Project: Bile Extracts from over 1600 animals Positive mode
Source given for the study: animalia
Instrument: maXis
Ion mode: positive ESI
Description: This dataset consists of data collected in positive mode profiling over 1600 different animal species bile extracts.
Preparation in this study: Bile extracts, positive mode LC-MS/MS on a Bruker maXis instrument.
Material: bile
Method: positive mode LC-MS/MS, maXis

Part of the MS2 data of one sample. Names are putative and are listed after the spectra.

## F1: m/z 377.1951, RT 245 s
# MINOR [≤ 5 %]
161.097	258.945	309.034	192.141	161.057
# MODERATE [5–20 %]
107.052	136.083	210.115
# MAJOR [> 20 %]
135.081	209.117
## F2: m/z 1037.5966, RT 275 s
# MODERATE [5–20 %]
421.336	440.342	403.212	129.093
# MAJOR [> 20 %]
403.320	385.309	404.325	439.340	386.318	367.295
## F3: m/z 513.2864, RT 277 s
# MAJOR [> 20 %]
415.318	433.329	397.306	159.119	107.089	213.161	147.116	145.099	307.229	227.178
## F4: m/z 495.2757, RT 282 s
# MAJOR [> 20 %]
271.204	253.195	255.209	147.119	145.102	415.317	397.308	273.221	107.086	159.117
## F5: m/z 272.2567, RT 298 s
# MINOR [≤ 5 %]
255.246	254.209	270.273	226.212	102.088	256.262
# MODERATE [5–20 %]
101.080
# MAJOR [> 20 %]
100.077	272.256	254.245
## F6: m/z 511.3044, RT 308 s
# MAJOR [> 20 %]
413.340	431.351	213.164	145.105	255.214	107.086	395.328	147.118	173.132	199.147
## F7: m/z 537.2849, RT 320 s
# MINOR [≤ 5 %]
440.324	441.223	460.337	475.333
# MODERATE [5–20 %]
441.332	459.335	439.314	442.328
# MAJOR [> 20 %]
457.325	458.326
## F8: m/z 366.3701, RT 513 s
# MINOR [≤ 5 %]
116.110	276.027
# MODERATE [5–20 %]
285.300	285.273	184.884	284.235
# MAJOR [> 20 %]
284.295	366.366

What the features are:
F1 (377.1951): [M+H]+ of Bisphenol A bis(2,3-dihydroxypropyl) ether (C21H28O6); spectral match. CC(C)(c1ccc(OCC(O)CO)cc1)c1ccc(OCC(O)CO)cc1. Class: Benzene and substituted derivatives.
Assigned peaks: 209.117 = C12H17O3+ from *C(C)(C)c1ccc(OCC(O)CO)cc1 | 161.097 = C11H13O+ | 135.081 = C9H11O+
F2 (1037.5966): The ion is C52H93O16S2+. Class: Steroids and steroid derivatives.
Assigned peaks: 421.336 = C23H49O4S+
Structure candidates for C26H46O8S [2M+H]+, most likely first: CC(CCC(CCO)OS(=O)(=O)O)C1CCC2C3C(O)CC4CC(O)CCC4(C)C3CC(O)C12C: 30% | CC(CCC(O)CCOS(=O)(=O)O)C1CCC2C3C(O)CC4CC(O)CCC4(C)C3CC(O)C12C (in silico): 3% | not listed: 67%
F3 (513.2864): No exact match. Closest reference: CARP toxin, CC(CCCC(CO)COS(=O)(=O)O)C1CCC2C3C(O)CC4CC(O)CCC4(C)C3CC(O)C12C ([M+H-2H2O]+ 497.2931), shifted by +15.9949 (+O). 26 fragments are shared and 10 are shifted. That gives C27H45O7S+. Reads as an extra oxygen (hydroxylated or oxidized form). The formula is firmer than the structure.
Assigned peaks: 433.329 = C27H45O4+ | 415.318 = C27H43O3+ | 307.229 = C16H35O3S+ | 227.178 = C17H23+ | 159.119 = C9H19S+ | 147.116 = C11H15+
F4 (495.2757): Tentative composition C27H43O6S+. This ion alone may not settle the call.
Assigned peaks: 415.317 = C27H43O3+ | 397.308 = C27H41O2+ | 273.221 = C19H29O+ | 271.204 = C19H27O+ | 255.209 = C19H27+ | 253.195 = C19H25+ | 159.117 = C12H15+ | 147.119 = C8H19S+ | 145.102 = C11H13+ | 107.086 = C8H11+
F5 (272.2567): Likely formula C16H33NO2 ([M+H]+, ion C16H34NO2+).
Assigned peaks: 272.256 = precursor | 254.245 = C16H32NO+ | 100.077 = C5H10NO+
Structure candidates for C16H33NO2 [M+H]+, most likely first: 4-dodecyl-4-oxidomorpholin-4-ium, CCCCCCCCCCCC[N+]1([O-])CCOCC1: 23% | not listed: 77%
F6 (511.3044): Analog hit: CARP toxin | CC(CCCC(CO)COS(=O)(=O)O)C1CCC2C3C(O)CC4CC(O)CCC4(C)C3CC(O)C12C | [M+H-2H2O]+ | delta +14.0157 | +CH2. 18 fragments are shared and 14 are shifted. That gives C28H47O6S+. Reads as one more CH2 (methylated form or homolog). Treat the relationship as a lead only.
Assigned peaks: 431.351 = C28H47O3+ | 413.340 = C28H45O2+ | 255.214 = C16H31S+ | 213.164 = C16H21+ | 199.147 = C15H19+ | 173.132 = C13H17+ | 147.118 = C11H15+ | 145.105 = C8H17S+ | 107.086 = C8H11+
F7 (537.2849): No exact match. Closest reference: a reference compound, CC(CCCC(C)(O)COS(=O)(=O)O)C1CCC2C3C(O)CC4CC(O)CCC4(C)C3CC(O)C12C ([M+Na]+ 555.2962), shifted by -18.0106 (-H2O). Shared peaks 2, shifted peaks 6. That gives C27H46NaO7S+. Treat the relationship as a lead only.
Assigned peaks: 457.325 = C27H46NaO4+ | 441.332 = C27H46NaO3+ | 439.314 = C27H44NaO3+
F8 (366.3701): Likely formula C24H47NO ([M+H]+, ion C24H48NO+).
Assigned peaks: 284.295 = C18H38NO+
Structure candidates for C24H47NO [M+H]+, most likely first: N-cyclohexyloctadecanamide, CCCCCCCCCCCCCCCCCC(=O)NC1CCCCC1: 46% | not listed: 54%
